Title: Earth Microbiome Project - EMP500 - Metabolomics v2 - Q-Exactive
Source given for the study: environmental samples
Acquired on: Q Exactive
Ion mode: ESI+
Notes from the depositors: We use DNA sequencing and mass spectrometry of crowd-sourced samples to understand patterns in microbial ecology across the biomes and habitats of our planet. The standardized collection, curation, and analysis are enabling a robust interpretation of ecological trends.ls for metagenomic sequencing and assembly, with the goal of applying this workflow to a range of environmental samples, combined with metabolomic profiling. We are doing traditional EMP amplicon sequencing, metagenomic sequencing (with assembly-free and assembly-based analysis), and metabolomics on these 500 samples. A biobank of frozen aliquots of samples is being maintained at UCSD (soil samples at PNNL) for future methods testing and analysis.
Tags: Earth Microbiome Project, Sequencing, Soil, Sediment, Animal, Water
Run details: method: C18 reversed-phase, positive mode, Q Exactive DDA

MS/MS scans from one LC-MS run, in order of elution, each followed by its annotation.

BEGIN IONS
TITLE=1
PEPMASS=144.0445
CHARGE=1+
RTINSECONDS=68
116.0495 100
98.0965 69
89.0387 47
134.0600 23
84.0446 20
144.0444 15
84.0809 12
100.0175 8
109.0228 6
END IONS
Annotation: Composition C9H6NO+; not identified further.
Ranked candidates for C9H7NO2 [M+H-H2O]+: Indole-2-carboxylic acid, O=C(O)c1cc2ccccc2[nH]1 21%; something else 79%
Assigned peaks: 89.0387: C7H5+ loss of C2HNO; 116.0495: C8H6N+ loss of CO; 144.0444: C9H6NO+ precursor

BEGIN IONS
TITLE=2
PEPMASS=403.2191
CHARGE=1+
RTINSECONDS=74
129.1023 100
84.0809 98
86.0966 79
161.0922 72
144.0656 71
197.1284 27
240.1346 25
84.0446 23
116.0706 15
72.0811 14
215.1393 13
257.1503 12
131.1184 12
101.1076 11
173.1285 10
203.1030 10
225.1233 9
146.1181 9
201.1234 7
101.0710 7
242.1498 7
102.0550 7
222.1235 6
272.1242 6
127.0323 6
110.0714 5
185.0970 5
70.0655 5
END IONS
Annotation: Ion C17H31N4O7+, likely [M+H]+ of C17H30N4O7; structure open.
Assigned peaks: 70.0655: C4H8N+; 72.0811: C4H10N+; 84.0446: C4H6NO+; 84.0809: C5H10N+; 86.0966: C5H12N+; 101.0710: C4H9N2O+; 101.1076: C5H13N2+; 102.0550: C4H8NO2+; 110.0714: C5H8N3+; 116.0706: C5H10NO2+; 129.1023: C6H13N2O+; 131.1184: C6H15N2O+; 144.0656: C6H10NO3+; 146.1181: C7H16NO2+; 161.0922: C6H13N2O3+; 173.1285: C8H17N2O2+; 185.0970: C13H13O+; 197.1284: C10H17N2O2+; 201.1234: C9H17N2O3+; 203.1030: C8H15N2O4+; 215.1393: C10H19N2O3+; 222.1235: C11H16N3O2+; 225.1233: C11H17N2O3+; 240.1346: C11H18N3O3+; 242.1498: C11H20N3O3+; 257.1503: C12H21N2O4+; 272.1242: C11H18N3O5+

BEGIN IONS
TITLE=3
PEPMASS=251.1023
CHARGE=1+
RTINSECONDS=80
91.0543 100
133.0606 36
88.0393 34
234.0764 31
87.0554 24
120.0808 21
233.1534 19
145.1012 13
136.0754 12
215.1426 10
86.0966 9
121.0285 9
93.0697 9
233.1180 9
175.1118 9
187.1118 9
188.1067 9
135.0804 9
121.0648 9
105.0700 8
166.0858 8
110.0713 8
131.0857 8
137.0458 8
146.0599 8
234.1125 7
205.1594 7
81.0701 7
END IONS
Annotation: Ion formula probably C12H15N2O4+.
Ranked candidates for C12H14N2O4 [M+H]+: 2-amino-4-oxo-4-[(2-phenylacetyl)amino]butanoic acid, NC(CC(=O)NC(=O)Cc1ccccc1)C(=O)O 12%; something else 88%
Assigned peaks: 81.0701: C6H9+; 87.0554: C3H7N2O+; 88.0393: C3H6NO2+; 91.0543: C7H7+; 93.0697: C7H9+; 105.0700: C8H9+; 120.0808: C8H10N+; 121.0285: C7H5O2+; 121.0648: C8H9O+; 133.0606: C4H9N2O3+; 135.0804: C9H11O+; 136.0754: C8H10NO+; 146.0599: C9H8NO+; 166.0858: C9H12NO2+ loss of C3H3NO2; 234.0764: C12H12NO4+ loss of NH3

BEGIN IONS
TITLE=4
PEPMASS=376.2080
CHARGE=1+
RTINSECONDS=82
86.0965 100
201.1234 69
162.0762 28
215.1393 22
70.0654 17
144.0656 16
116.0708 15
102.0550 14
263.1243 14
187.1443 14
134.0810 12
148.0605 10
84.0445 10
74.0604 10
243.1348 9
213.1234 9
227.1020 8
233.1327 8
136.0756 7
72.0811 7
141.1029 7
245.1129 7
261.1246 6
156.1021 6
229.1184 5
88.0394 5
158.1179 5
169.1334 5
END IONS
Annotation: Ion C16H30N3O7+, likely [M+H]+ of C16H29N3O7; structure open. Class: Polypeptides.
Assigned peaks: 70.0654: C4H8N+; 72.0811: C4H10N+; 74.0604: C3H8NO+; 84.0445: C4H6NO+; 86.0965: C5H12N+; 88.0394: C3H6NO2+; 102.0550: C4H8NO2+; 116.0708: C5H10NO2+; 134.0810: C5H12NO3+; 136.0756: C8H10NO+; 141.1029: C7H13N2O+; 144.0656: C6H10NO3+; 148.0605: C5H10NO4+; 156.1021: C8H14NO2+; 158.1179: C8H16NO2+; 162.0762: C6H12NO4+; 169.1334: C9H17N2O+; 187.1443: C9H19N2O2+; 201.1234: C9H17N2O3+; 213.1234: C10H17N2O3+; 215.1393: C10H19N2O3+; 227.1020: C10H15N2O4+; 229.1184: C10H17N2O4+; 243.1348: C11H19N2O4+; 245.1129: C10H17N2O5+; 263.1243: C10H19N2O6+

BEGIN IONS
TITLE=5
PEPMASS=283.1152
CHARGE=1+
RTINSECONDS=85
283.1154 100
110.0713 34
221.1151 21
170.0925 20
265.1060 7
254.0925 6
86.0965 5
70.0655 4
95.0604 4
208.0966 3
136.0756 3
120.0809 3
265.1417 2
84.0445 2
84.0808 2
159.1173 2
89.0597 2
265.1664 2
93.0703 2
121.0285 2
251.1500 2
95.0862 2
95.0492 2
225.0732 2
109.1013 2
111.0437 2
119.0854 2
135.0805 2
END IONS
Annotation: Formula only (level 4): C10H14N6O4, [M+H]+.
Assigned peaks: 70.0655: C4H8N+; 84.0445: C4H6NO+; 84.0808: C5H10N+; 86.0965: C5H12N+; 89.0597: C4H9O2+; 95.0492: C6H7O+; 95.0604: C5H7N2+; 110.0713: C5H8N3+; 111.0437: C6H7O2+; 170.0925: C7H12N3O2+; 221.1151: C9H13N6O+ loss of CH2O3; 225.0732: C7H9N6O3+ loss of C3H6O; 283.1154: C10H15N6O4+ precursor

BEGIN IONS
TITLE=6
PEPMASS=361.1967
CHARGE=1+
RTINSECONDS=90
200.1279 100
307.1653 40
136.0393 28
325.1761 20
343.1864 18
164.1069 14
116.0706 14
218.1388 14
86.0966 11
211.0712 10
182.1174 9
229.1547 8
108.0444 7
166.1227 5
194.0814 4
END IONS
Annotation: Ion C16H29N2O7+, likely [M+H]+ of C16H28N2O7; structure open. Class: Carboxylic acids and derivatives.
Assigned peaks: 86.0966: C5H12N+; 108.0444: C6H6NO+; 116.0706: C5H10NO2+; 136.0393: C7H6NO2+; 164.1069: C10H14NO+; 166.1227: C10H16NO+; 182.1174: C10H16NO2+; 194.0814: C10H12NO3+; 200.1279: C10H18NO3+; 218.1388: C10H20NO4+; 229.1547: C11H21N2O3+; 307.1653: C16H23N2O4+ loss of 3 H2O; 325.1761: C16H25N2O5+ loss of 2 H2O; 343.1864: C16H27N2O6+ loss of H2O

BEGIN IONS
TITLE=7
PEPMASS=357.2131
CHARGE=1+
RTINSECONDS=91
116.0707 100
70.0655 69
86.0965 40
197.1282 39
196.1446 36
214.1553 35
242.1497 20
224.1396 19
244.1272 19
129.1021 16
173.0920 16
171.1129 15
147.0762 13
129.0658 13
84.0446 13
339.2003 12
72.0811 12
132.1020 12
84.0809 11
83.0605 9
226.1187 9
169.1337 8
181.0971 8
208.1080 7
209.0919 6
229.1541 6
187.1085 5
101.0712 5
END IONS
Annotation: Ion C16H29N4O5+, likely [M+H]+ of C16H28N4O5; structure open. Class: Carboxylic acids and derivatives.
Ranked candidates for C16H28N4O5 [M+H]+: Gln-Ile-Pro, CCC(C)C(NC(=O)C(N)CCC(N)=O)C(=O)N1CCCC1C(=O)O 10%; Gln-Leu-Pro, CC(C)CC(NC(=O)C(N)CCC(N)=O)C(=O)N1CCCC1C(=O)O 8%; something else 82%
Assigned peaks: 70.0655: C4H8N+; 72.0811: C4H10N+; 83.0605: C4H7N2+; 84.0446: C4H6NO+; 84.0809: C5H10N+; 86.0965: C5H12N+; 101.0712: C4H9N2O+; 116.0707: C5H10NO2+; 129.0658: C5H9N2O2+; 129.1021: C6H13N2O+; 132.1020: C6H14NO2+; 147.0762: C5H11N2O3+; 169.1337: C9H17N2O+; 171.1129: C8H15N2O2+; 173.0920: C7H13N2O3+; 181.0971: C9H13N2O2+; 187.1085: C8H15N2O3+; 196.1446: C10H18N3O+; 197.1282: C10H17N2O2+; 208.1080: C10H14N3O2+; 209.0919: C10H13N2O3+; 214.1553: C10H20N3O2+; 224.1396: C11H18N3O2+; 226.1187: C10H16N3O3+; 229.1541: C11H21N2O3+; 242.1497: C11H20N3O3+

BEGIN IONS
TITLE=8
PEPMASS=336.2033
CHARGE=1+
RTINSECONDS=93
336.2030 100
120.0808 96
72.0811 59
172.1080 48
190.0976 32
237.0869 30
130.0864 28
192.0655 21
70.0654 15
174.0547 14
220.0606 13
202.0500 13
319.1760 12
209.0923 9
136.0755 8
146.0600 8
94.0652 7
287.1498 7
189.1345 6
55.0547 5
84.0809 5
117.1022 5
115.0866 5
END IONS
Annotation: Ion C16H26N5O3+, likely [M+H]+ of C16H25N5O3; structure open. Class: Carboxylic acids and derivatives.
Ranked candidates for C16H25N5O3 [M+H]+: COC(=O)C(CCCNC(=N)N)NC(=O)C(N)Cc1ccccc1 (in silico) 12%; N=C(N)NCCCCC(NC(=O)C(N)Cc1ccccc1)C(=O)O (in silico) 6%; something else 82%
Assigned peaks: 55.0547: C4H7+; 70.0654: C4H8N+; 72.0811: C4H10N+; 84.0809: C5H10N+; 94.0652: C6H8N+; 115.0866: C5H11N2O+; 117.1022: C5H13N2O+; 120.0808: C8H10N+; 130.0864: C6H12NO2+; 136.0755: C8H10NO+; 146.0600: C9H8NO+; 172.1080: C7H14N3O2+; 174.0547: C10H8NO2+; 189.1345: C7H17N4O2+; 190.0976: C10H12N3O+; 192.0655: C10H10NO3+; 209.0923: C10H13N2O3+; 287.1498: C15H19N4O2+ loss of CH7NO; 319.1760: C16H23N4O3+ loss of NH3; 336.2030: C16H26N5O3+ precursor

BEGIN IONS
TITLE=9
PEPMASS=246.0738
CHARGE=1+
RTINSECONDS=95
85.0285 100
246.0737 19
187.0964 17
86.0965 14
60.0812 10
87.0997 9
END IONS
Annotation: Ion C11H13NNaO4+, likely [M+Na]+ of C11H13NO4; structure open. Class: Carboxylic acids and derivatives. This ion alone may not settle the call.
Assigned peaks: 60.0812: C3H10N+; 85.0285: C4H5O2+; 246.0737: C11H13NNaO4+ precursor

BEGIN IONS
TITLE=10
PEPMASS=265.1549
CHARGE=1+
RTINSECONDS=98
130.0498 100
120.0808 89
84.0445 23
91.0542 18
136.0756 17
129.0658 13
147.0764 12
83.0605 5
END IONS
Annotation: Ion C14H21N2O3+, likely [M+H]+ of C14H20N2O3; structure open. Class: Carboxylic acids and derivatives.
Assigned peaks: 83.0605: C4H7N2+; 84.0445: C4H6NO+; 91.0542: C7H7+; 120.0808: C8H10N+; 129.0658: C5H9N2O2+; 130.0498: C5H8NO3+; 136.0756: C8H10NO+; 147.0764: C5H11N2O3+

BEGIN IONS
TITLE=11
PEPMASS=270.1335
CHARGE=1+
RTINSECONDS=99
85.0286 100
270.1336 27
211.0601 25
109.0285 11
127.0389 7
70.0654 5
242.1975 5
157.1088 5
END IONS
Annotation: Composition C13H20NO5+; not identified further.
Assigned peaks: 70.0654: C4H8N+; 85.0286: C4H5O2+; 109.0285: C6H5O2+; 127.0389: C6H7O3+; 211.0601: C10H11O5+ loss of C3H9N; 270.1336: C13H20NO5+ precursor

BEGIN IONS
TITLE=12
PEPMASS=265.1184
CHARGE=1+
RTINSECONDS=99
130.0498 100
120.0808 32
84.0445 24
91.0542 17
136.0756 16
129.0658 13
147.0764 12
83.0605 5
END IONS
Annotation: [M+H]+, C13H16N2O4, N=C(O)CCC(N=C(O)Cc1ccccc1)C(=O)O, Phenylacetylglutamine [level 2] Isomers are not excluded. Compound class: Organic acids and derivatives / Carboxylic acids and derivatives.
Assigned peaks: 83.0605: C4H7N2+; 84.0445: C4H6NO+; 91.0542: C7H7+ benzyl/tropylium; 129.0658: C5H9N2O2+; 130.0498: C5H8NO3+ from *C(CCC(=N)O)C(=O)O; 136.0756: C8H10NO+ from *N=C(O)Cc1ccccc1; 147.0764: C5H11N2O3+

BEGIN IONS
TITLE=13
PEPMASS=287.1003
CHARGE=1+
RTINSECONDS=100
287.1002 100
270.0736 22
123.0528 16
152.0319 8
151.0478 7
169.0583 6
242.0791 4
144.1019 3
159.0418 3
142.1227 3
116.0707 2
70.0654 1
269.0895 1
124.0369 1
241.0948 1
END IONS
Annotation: Level 2: Phenylacetylglutamine | C13H16N2O4 | [M+Na]+ | N=C(O)CCC(N=C(O)Cc1ccccc1)C(=O)O Isomers are not excluded. Compound class: Carboxylic acids and derivatives.
Assigned peaks: 123.0528: C4H8N2NaO+; 151.0478: C5H8N2NaO2+; 152.0319: C5H7NNaO3+; 169.0583: C5H10N2NaO3+; 270.0736: C13H13NNaO4+ loss of NH3; 287.1002: C13H16N2NaO4+ precursor

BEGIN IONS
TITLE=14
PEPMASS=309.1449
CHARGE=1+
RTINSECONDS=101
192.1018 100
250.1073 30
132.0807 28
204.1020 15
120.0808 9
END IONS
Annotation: Ion C15H21N2O5+, likely [M+H]+ of C15H20N2O5; structure open. Class: Carboxylic acids and derivatives.
Assigned peaks: 120.0808: C8H10N+; 132.0807: C9H10N+; 192.1018: C11H14NO2+; 204.1020: C12H14NO2+; 250.1073: C13H16NO4+ loss of C2H5NO

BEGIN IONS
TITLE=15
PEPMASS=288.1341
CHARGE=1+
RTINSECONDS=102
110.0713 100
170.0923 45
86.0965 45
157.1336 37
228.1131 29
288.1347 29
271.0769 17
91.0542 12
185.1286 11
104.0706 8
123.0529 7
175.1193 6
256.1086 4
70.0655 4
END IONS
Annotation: Composition C15H18N3O3+; not identified further. Class: Carboxylic acids and derivatives.
Assigned peaks: 70.0655: C4H8N+; 86.0965: C5H12N+; 91.0542: C7H7+; 104.0706: C4H10NO2+; 110.0713: C5H8N3+; 170.0923: C7H12N3O2+; 228.1131: C13H14N3O+ loss of C2H4O2; 256.1086: C14H14N3O2+ loss of CH4O; 288.1347: C15H18N3O3+ precursor

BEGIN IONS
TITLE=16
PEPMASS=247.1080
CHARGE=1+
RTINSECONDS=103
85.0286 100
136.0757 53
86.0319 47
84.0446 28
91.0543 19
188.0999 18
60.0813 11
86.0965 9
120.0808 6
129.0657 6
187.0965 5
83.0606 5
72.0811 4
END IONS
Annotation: Composition C13H15N2O3+; not identified further. Class: Carboxylic acids and derivatives.
Ranked candidates: Phenylacetylglutamine, NC(=O)CCC(NC(=O)Cc1ccccc1)C(=O)O as [M+H-H2O]+ 30%; Antineoplaston A10, O=C1CCC(NC(=O)Cc2ccccc2)C(=O)N1 as [M+H]+ 30%; O=C1CCC(NC(=O)C2=CC=CCC=C2)C(=O)N1 as [M+H]+ 4%; something else 36%
Assigned peaks: 60.0813: C3H10N+; 72.0811: C4H10N+; 83.0606: C4H7N2+; 84.0446: C4H6NO+; 85.0286: C4H5O2+; 91.0543: C7H7+; 120.0808: C8H10N+; 129.0657: C5H9N2O2+; 136.0757: C8H10NO+

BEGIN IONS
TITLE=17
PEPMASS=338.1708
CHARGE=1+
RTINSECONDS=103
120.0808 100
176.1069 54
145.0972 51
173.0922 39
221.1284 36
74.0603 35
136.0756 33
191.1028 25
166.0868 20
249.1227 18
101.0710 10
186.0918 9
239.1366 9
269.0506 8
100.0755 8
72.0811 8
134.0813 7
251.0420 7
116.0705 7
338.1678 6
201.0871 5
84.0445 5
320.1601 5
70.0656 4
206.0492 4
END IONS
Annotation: Ion C16H24N3O5+, likely [M+H]+ of C16H23N3O5; structure open. Class: Polypeptides.
Ranked candidates for C16H23N3O5 [M+H]+: Phe-Thr-Ala, CC(NC(=O)C(NC(=O)C(N)Cc1ccccc1)C(C)O)C(=O)O 15%; Thr-Phe-Ala, CC(NC(=O)C(Cc1ccccc1)NC(=O)C(N)C(C)O)C(=O)O 6%; something else 79%
Assigned peaks: 70.0656: C4H8N+; 72.0811: C4H10N+; 74.0603: C3H8NO+; 84.0445: C4H6NO+; 100.0755: C5H10NO+; 101.0710: C4H9N2O+; 116.0705: C5H10NO2+; 120.0808: C8H10N+; 134.0813: C5H12NO3+; 136.0756: C8H10NO+; 166.0868: C9H12NO2+; 173.0922: C7H13N2O3+; 176.1069: C11H14NO+; 186.0918: C12H12NO+; 191.1028: C7H15N2O4+; 201.0871: C8H13N2O4+; 221.1284: C12H17N2O2+; 249.1227: C13H17N2O3+ loss of C3H7NO2; 320.1601: C16H22N3O4+ loss of H2O; 338.1678: C16H24N3O5+ precursor

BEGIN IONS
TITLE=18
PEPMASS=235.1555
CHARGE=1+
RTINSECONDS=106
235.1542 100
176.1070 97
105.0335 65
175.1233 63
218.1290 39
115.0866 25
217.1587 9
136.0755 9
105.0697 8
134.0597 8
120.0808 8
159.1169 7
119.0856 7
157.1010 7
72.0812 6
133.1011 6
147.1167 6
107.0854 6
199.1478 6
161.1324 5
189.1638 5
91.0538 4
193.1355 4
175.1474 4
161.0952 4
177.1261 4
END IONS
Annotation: Composition C12H19N4O+; not identified further. Class: Benzene and substituted derivatives.
Assigned peaks: 72.0812: C4H10N+; 91.0538: C7H7+; 105.0335: C7H5O+; 105.0697: C8H9+; 107.0854: C8H11+; 115.0866: C5H11N2O+; 119.0856: C9H11+; 120.0808: C8H10N+; 134.0597: C8H8NO+; 136.0755: C8H10NO+ loss of C4H9N3; 175.1233: C11H15N2+ loss of CH4N2O; 176.1070: C11H14NO+ loss of CH5N3; 218.1290: C12H16N3O+ loss of NH3; 235.1542: C12H19N4O+ precursor

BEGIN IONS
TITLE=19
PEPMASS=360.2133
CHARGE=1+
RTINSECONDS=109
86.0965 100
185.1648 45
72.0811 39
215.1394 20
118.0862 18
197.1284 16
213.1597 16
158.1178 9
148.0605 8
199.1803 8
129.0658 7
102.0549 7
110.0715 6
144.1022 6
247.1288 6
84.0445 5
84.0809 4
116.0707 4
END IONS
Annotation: Ion C16H30N3O6+, likely [M+H]+ of C16H29N3O6; structure open. Class: Polypeptides.
Ranked candidates for C16H29N3O6 [M+H]+: Ile-Val-Glu, CCC(C)C(N)C(=O)NC(C(=O)NC(CCC(=O)O)C(=O)O)C(C)C 48%; Leu-Val-Glu, CC(C)CC(N)C(=O)NC(C(=O)NC(CCC(=O)O)C(=O)O)C(C)C 6%; Val-Ile-Glu, CCC(C)C(NC(=O)C(N)C(C)C)C(=O)NC(CCC(=O)O)C(=O)O 4%; something else 42%
Assigned peaks: 72.0811: C4H10N+; 84.0445: C4H6NO+; 84.0809: C5H10N+; 86.0965: C5H12N+; 102.0549: C4H8NO2+; 110.0715: C5H8N3+; 116.0707: C5H10NO2+; 118.0862: C5H12NO2+; 129.0658: C5H9N2O2+; 144.1022: C7H14NO2+; 148.0605: C5H10NO4+; 158.1178: C8H16NO2+; 185.1648: C10H21N2O+; 197.1284: C10H17N2O2+; 199.1803: C11H23N2O+; 213.1597: C11H21N2O2+; 215.1394: C10H19N2O3+; 247.1288: C10H19N2O5+

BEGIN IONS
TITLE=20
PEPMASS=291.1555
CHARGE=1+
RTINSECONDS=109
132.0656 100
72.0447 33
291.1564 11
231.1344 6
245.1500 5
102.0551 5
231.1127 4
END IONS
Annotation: Ion C12H23N2O6+, likely [M+H]+ of C12H22N2O6; structure open. Class: Carboxylic acids and derivatives.
Assigned peaks: 72.0447: C3H6NO+; 102.0551: C4H8NO2+; 132.0656: C5H10NO3+; 231.1344: C10H19N2O4+ loss of C2H4O2; 245.1500: C11H21N2O4+ loss of CH2O2; 291.1564: C12H23N2O6+ precursor

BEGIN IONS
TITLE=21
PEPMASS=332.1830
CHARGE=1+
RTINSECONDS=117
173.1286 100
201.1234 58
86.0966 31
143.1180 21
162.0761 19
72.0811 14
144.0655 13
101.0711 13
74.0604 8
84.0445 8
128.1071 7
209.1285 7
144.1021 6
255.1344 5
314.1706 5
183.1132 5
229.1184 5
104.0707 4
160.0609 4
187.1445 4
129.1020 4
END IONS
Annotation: Ion C14H26N3O6+, likely [M+H]+ of C14H25N3O6; structure open.
Assigned peaks: 72.0811: C4H10N+; 74.0604: C3H8NO+; 84.0445: C4H6NO+; 86.0966: C5H12N+; 101.0711: C4H9N2O+; 104.0707: C4H10NO2+; 128.1071: C7H14NO+; 129.1020: C6H13N2O+; 143.1180: C7H15N2O+; 144.0655: C6H10NO3+; 144.1021: C7H14NO2+; 160.0609: C6H10NO4+; 162.0761: C6H12NO4+; 173.1286: C8H17N2O2+; 183.1132: C9H15N2O2+; 187.1445: C9H19N2O2+; 201.1234: C9H17N2O3+; 209.1285: C11H17N2O2+; 229.1184: C10H17N2O4+; 255.1344: C12H19N2O4+ loss of C2H7NO2; 314.1706: C14H24N3O5+ loss of H2O

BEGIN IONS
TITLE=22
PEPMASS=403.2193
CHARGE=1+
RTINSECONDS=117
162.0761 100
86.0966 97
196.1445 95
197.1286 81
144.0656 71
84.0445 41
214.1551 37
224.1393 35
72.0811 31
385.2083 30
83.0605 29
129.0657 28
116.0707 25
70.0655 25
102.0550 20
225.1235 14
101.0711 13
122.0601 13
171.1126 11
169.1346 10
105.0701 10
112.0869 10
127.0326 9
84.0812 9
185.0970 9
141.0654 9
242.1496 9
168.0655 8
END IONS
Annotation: Ion C17H31N4O7+, likely [M+H]+ of C17H30N4O7; structure open.
Assigned peaks: 70.0655: C4H8N+; 72.0811: C4H10N+; 83.0605: C4H7N2+; 84.0445: C4H6NO+; 84.0812: C5H10N+; 86.0966: C5H12N+; 101.0711: C4H9N2O+; 102.0550: C4H8NO2+; 105.0701: C8H9+; 112.0869: C5H10N3+; 116.0707: C5H10NO2+; 122.0601: C7H8NO+; 129.0657: C5H9N2O2+; 141.0654: C6H9N2O2+; 144.0656: C6H10NO3+; 162.0761: C6H12NO4+; 168.0655: C8H10NO3+; 169.1346: C9H17N2O+; 171.1126: C8H15N2O2+; 185.0970: C13H13O+; 196.1445: C10H18N3O+; 197.1286: C10H17N2O2+; 214.1551: C10H20N3O2+; 224.1393: C11H18N3O2+; 225.1235: C11H17N2O3+; 242.1496: C11H20N3O3+; 385.2083: C17H29N4O6+ loss of H2O
